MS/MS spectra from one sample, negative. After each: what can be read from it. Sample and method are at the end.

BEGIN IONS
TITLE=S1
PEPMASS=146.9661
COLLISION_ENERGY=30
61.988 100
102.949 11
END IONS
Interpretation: Not annotated. It comes off at 7.9 min.

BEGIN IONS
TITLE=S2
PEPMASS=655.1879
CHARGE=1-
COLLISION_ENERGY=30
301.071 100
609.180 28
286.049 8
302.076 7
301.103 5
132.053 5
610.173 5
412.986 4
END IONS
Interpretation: Ion formula C29H35O17-; adduct and structure open. Likely class: Flavonoids. Confidence 1.00. It comes off at 7.9 min.
Peak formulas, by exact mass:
301.071 C16H13O6-
609.180 C28H33O15-

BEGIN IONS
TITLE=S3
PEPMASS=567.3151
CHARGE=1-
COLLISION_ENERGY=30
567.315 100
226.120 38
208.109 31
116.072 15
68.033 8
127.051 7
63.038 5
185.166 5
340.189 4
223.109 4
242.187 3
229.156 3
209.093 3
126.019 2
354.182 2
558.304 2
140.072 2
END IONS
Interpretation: Likely formula C26H44N6O8 ([M-H]-, ion C26H43N6O8-). Confidence 0.97. It comes off at 7.9 min.
Peak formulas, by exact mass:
116.072 C5H10NO2-
126.019 C5H4NO3-
127.051 C5H7N2O2-
140.072 C7H10NO2-
185.166 C10H21N2O-
208.109 C10H14N3O2-
209.093 C10H13N2O3-
223.109 C11H15N2O3-
226.120 C10H16N3O3-
229.156 C11H21N2O3-
242.187 C12H24N3O2-
567.315 C26H43N6O8- (precursor)

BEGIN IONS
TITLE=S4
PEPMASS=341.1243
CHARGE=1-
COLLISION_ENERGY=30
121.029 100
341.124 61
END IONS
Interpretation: Likely formula C16H22O8 ([M-H]-, ion C16H21O8-). Confidence 0.99. It comes off at 8.1 min.
Peak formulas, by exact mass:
121.029 C7H5O2-
341.124 C16H21O8- (precursor)
Structure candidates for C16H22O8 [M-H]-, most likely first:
O=C(O)c1ccc(C(=O)OCCOCCOCCOCCO)cc1 (in silico) (0.15)
bis[2-(2-hydroxyethoxy)ethyl] benzene-1,4-dicarboxylate, O=C(OCCOCCO)c1ccc(C(=O)OCCOCCO)cc1 (0.05)
O=C(O)c1cccc(C(=O)OCCOCCOCCOCCO)c1 (in silico) (0.03)
not listed (0.77)

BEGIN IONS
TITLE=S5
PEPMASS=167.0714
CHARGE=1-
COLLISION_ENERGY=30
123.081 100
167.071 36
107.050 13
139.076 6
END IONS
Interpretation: Ion formula C9H11O3-; adduct and structure open. Confidence 1.00. It comes off at 8.1 min.
Peak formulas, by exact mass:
107.050 C7H7O-
123.081 C8H11O-
139.076 C8H11O2-
167.071 C9H11O3- (precursor)

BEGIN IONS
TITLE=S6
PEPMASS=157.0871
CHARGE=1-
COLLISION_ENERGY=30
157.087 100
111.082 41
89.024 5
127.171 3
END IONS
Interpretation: Ion formula C8H13O3-; adduct and structure open. Confidence 0.99. It comes off at 8.1 min.
Peak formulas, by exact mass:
89.024 C3H5O3-
111.082 C7H11O-
157.087 C8H13O3- (precursor)

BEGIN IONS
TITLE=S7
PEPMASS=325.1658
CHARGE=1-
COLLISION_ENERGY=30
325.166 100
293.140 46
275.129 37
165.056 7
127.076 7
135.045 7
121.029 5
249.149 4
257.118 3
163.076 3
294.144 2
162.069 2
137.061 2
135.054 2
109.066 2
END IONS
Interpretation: Likely formula C17H26O6 ([M-H]-, ion C17H25O6-). Confidence 0.98. It comes off at 8.1 min.
Peak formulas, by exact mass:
109.066 C7H9O-
121.029 C7H5O2-
127.076 C7H11O2-
135.045 C8H7O2-
137.061 C8H9O2-
163.076 C10H11O2-
165.056 C9H9O3-
249.149 C15H21O3-
257.118 C16H17O3-
275.129 C16H19O4-
293.140 C16H21O5-
325.166 C17H25O6- (precursor)

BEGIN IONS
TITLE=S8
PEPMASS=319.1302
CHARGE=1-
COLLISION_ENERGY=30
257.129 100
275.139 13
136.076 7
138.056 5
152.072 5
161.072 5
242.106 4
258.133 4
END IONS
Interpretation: Likely formula C16H20N2O5 ([M-H]-, ion C16H19N2O5-). Confidence 0.72. It comes off at 8.2 min.
Peak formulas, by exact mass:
136.076 C8H10NO-
138.056 C7H8NO2-
152.072 C8H10NO2-
161.072 C9H9N2O-
257.129 C15H17N2O2-
275.139 C15H19N2O3-

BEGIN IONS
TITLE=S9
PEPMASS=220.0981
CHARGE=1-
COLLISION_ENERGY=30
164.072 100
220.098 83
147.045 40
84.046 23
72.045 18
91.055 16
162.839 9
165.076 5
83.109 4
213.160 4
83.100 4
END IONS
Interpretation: C12H15NO3, seen as [M-H]-; assigned to 3-phenyl-2-(propanoylamino)propanoic acid, CCC(=O)NC(Cc1ccccc1)C(=O)O. Likely class: Carboxylic acids and derivatives. Confidence 0.93. It comes off at 8.2 min.
Peak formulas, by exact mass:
72.045 C3H6NO-
84.046 C4H6NO-
91.055 C7H7-
147.045 C9H7O2-
164.072 C9H10NO2-
220.098 C12H14NO3- (precursor)
Structure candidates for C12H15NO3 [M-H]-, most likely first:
3-phenyl-2-(propanoylamino)propanoic acid, CCC(=O)NC(Cc1ccccc1)C(=O)O (0.93)
not listed (0.07)

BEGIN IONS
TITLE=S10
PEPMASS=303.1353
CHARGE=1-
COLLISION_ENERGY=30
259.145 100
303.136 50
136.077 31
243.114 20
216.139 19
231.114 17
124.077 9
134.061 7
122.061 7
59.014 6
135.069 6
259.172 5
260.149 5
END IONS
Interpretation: Ion formula C16H19N2O4-; adduct and structure open. Confidence 0.99. It comes off at 8.3 min.
Peak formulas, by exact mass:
59.014 C2H3O2-
122.061 C7H8NO-
124.077 C7H10NO-
134.061 C8H8NO-
136.077 C8H10NO-
216.139 C14H18NO-
231.114 C13H15N2O2-
243.114 C14H15N2O2-
259.145 C15H19N2O2-
303.136 C16H19N2O4- (precursor)

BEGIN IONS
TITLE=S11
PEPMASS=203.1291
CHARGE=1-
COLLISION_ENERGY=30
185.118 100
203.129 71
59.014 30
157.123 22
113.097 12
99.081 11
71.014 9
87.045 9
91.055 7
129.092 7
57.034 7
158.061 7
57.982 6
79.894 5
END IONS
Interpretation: Ion formula C10H19O4-; adduct and structure open. Confidence 1.00. It comes off at 8.3 min.
Peak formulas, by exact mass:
57.034 C3H5O-
59.014 C2H3O2-
71.014 C3H3O2-
87.045 C4H7O2-
91.055 C7H7-
99.081 C6H11O-
113.097 C7H13O-
129.092 C7H13O2-
157.123 C9H17O2-
185.118 C10H17O3-
203.129 C10H19O4- (precursor)

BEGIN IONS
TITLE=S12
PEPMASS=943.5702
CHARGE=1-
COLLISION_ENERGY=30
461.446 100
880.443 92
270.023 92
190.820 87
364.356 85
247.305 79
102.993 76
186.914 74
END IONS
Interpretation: Unassigned. It comes off at 8.4 min.

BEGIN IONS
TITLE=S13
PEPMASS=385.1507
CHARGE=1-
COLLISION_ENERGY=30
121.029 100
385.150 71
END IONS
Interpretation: Likely formula C18H26O9 ([M-H]-, ion C18H25O9-). Likely class: Benzene and substituted derivatives. Confidence 0.96. It comes off at 8.4 min.
Peak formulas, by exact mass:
121.029 C7H5O2-
385.150 C18H25O9- (precursor)
Structure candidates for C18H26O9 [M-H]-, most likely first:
O=C(O)c1ccc(C(=O)OCCOCCOCCOCCOCCO)cc1 (in silico) (0.11)
O=C(O)c1ccccc1C(=O)OCCOCCOCCOCCOCCO (in silico) (0.07)
O=C(OCCOCCO)c1ccccc1C(=O)OCCOCCOCCO (0.03)
not listed (0.79)

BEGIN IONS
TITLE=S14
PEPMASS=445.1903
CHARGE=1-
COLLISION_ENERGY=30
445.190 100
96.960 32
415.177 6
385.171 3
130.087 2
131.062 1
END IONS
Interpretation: Unassigned. It comes off at 8.4 min.

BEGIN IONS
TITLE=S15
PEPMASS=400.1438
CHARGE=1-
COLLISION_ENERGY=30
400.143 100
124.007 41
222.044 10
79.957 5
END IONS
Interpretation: Likely formula C18H27NO7S ([M-H]-, ion C18H26NO7S-). Confidence 0.95. It comes off at 8.4 min.
Peak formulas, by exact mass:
124.007 C2H6NO3S-
222.044 C7H12NO5S-
400.143 C18H26NO7S- (precursor)

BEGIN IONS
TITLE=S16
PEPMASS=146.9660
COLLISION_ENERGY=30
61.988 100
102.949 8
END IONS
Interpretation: No confident match or formula. It comes off at 8.4 min.

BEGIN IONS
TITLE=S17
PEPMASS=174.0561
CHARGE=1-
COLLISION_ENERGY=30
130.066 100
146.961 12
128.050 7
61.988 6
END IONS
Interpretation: Ion formula C10H8NO2-; adduct and structure open. Confidence 1.00. It comes off at 8.5 min.
Peak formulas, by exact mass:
128.050 C9H6N-
130.066 C9H8N-

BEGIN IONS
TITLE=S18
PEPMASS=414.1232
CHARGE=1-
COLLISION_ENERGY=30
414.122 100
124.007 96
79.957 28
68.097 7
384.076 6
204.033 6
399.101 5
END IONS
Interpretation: Likely formula C18H25NO8S ([M-H]-, ion C18H24NO8S-). Confidence 0.94. It comes off at 8.5 min.
Peak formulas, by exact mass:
124.007 C2H6NO3S-
204.033 C7H10NO4S-
384.076 C16H18NO8S-
414.122 C18H24NO8S- (precursor)

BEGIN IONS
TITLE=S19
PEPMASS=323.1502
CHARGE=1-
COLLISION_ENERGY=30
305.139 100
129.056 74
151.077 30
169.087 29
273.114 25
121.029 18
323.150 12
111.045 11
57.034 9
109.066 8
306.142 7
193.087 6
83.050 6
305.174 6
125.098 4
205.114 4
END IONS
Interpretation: Likely formula C17H24O6 ([M-H]-, ion C17H23O6-). Confidence 0.99. It comes off at 8.5 min.
Peak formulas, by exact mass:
57.034 C3H5O-
83.050 C5H7O-
109.066 C7H9O-
111.045 C6H7O2-
121.029 C7H5O2-
125.098 C8H13O-
129.056 C6H9O3-
151.077 C9H11O2-
169.087 C9H13O3-
193.087 C11H13O3-
305.139 C17H21O5-
323.150 C17H23O6- (precursor)
Structure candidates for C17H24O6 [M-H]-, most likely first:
COc1cc(CCC(=O)CC(O)CCCCC(=O)O)ccc1O (in silico) (0.24)
not listed (0.76)

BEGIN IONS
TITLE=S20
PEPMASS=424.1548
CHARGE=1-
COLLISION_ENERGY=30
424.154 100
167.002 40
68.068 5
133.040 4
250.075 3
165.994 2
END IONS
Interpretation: C22H24ClN5O2, seen as [M-H]-; assigned to Domperidone, Oc1nc2ccccc2n1CCCN1CCC(n2c(O)nc3cc(Cl)ccc32)CC1. Likely class: Benzimidazoles. Confidence 0.92. It comes off at 8.6 min.
Peak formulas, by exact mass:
133.040 C7H5N2O-
167.002 C7H4ClN2O-
250.075 C12H13ClN3O-
424.154 C22H23ClN5O2- (precursor)
Structure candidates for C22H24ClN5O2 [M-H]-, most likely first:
Domperidone, Oc1nc2ccccc2n1CCCN1CCC(n2c(O)nc3cc(Cl)ccc32)CC1 (0.92)
not listed (0.08)

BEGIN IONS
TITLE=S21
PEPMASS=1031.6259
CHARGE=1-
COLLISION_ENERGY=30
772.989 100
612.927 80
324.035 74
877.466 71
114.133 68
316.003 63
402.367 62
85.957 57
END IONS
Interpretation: Unassigned. It comes off at 8.6 min.

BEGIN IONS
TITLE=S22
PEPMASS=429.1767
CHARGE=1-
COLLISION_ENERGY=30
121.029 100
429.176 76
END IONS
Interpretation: Likely formula C20H30O10 ([M-H]-, ion C20H29O10-). Likely class: Benzene and substituted derivatives. Confidence 0.97. It comes off at 8.6 min.
Peak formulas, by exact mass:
121.029 C7H5O2-
429.176 C20H29O10- (precursor)
Structure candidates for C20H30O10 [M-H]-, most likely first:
O=C(O)c1ccc(C(=O)OCCOCCOCCOCCOCCOCCO)cc1 (in silico) (0.15)
O=C(O)c1cccc(C(=O)OCCOCCOCCOCCOCCOCCO)c1 (in silico) (0.03)
not listed (0.82)

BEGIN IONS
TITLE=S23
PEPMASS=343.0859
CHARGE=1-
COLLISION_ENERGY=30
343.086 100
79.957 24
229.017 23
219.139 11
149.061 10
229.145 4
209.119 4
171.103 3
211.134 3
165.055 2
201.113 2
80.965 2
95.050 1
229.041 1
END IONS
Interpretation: Likely formula C15H20O7S ([M-H]-, ion C15H19O7S-). Confidence 0.87. It comes off at 8.7 min.
Peak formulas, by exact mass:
80.965 HO3S-
95.050 C6H7O-
149.061 C9H9O2-
165.055 C9H9O3-
171.103 C9H15O3-
209.119 C12H17O3-
211.134 C12H19O3-
219.139 C14H19O2-
229.017 C9H9O5S-
343.086 C15H19O7S- (precursor)
Structure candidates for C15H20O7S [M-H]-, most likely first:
gamma-CEHC sulfate, Cc1c(OS(=O)(=O)O)cc2c(c1C)OC(C)(CCC(=O)O)CC2 (0.21)
not listed (0.79)

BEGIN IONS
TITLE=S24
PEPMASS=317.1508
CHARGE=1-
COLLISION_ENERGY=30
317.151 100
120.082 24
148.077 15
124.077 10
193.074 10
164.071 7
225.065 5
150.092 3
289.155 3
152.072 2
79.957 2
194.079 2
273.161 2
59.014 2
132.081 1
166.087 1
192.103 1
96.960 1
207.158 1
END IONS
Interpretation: Likely formula C17H22N2O4 ([M-H]-, ion C17H21N2O4-). Confidence 0.74. It comes off at 8.7 min.
Peak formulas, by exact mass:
59.014 C2H3O2-
120.082 C8H10N-
124.077 C7H10NO-
132.081 C9H10N-
148.077 C9H10NO-
150.092 C9H12NO-
152.072 C8H10NO2-
164.071 C9H10NO2-
166.087 C9H12NO2-
192.103 C11H14NO2-
193.074 C10H11NO3-•
273.161 C16H21N2O2-
289.155 C16H21N2O3-
317.151 C17H21N2O4- (precursor)

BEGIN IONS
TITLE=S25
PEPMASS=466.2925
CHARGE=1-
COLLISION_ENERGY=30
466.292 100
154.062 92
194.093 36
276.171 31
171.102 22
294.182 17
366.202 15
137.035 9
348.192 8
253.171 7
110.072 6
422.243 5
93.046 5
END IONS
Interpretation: Best ion formula, uncertain: C24H40N3O6-. Confidence 0.51. It comes off at 8.8 min.
Peak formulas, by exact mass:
93.046 C5H5N2-
110.072 C5H8N3-
137.035 C6H5N2O2-
154.062 C6H8N3O2-
171.102 C9H15O3-
194.093 C9H12N3O2-
253.171 C17H21N2-
276.171 C15H22N3O2-
294.182 C15H24N3O3-
348.192 C18H26N3O4-
366.202 C18H28N3O5-
466.292 C24H40N3O6- (precursor)

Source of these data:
Acquired on: Thermo Scientific Q Exactive Plus
Repository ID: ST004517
